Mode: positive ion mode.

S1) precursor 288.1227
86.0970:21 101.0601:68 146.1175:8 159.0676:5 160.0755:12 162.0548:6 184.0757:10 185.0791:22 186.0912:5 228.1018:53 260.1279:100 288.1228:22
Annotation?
Composition C16H18NO4+; not identified further. Estimated probability 0.99. tR 10.6 min.

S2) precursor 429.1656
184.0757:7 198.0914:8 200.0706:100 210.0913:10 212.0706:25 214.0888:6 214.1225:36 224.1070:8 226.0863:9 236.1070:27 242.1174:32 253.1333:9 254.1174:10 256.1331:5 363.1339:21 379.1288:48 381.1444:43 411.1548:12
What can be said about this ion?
C22H25N2O7+; most likely C22H24N2O7 as [M+H]+. No structure assigned. Estimated probability 0.80. tR 11.0 min.

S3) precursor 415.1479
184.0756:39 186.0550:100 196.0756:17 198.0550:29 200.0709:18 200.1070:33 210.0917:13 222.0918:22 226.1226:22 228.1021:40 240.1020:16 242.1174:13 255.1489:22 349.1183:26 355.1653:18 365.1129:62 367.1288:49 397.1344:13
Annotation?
Level 4: C22H23FN2O3S | [M+H]+. tR 10.7 min.

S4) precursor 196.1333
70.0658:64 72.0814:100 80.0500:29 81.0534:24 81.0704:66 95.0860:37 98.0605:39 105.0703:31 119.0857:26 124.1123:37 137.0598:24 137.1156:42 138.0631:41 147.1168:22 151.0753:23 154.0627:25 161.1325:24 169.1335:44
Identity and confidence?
Composition C11H18NO2+; not identified further. Estimated probability 0.96. tR 11.0 min.

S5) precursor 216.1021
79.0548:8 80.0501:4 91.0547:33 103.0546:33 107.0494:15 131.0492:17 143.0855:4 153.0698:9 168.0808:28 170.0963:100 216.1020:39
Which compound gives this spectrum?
Putatively 3-phenyl-2-pyrrolylpropanoic acid (C13H13NO2, [M+H]+): n1(C(Cc2ccccc2)C(=O)O)cccc1 A positional isomer or stereoisomer could give the same spectrum. Belongs to Phenylpropanoids and polyketides / Phenylpropanoic acids. tR 11.0 min.

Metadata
Species named by the depositors: Streptomyces
Instrument: Q Exactive
Genotype: wild type
Extract: methanol
Data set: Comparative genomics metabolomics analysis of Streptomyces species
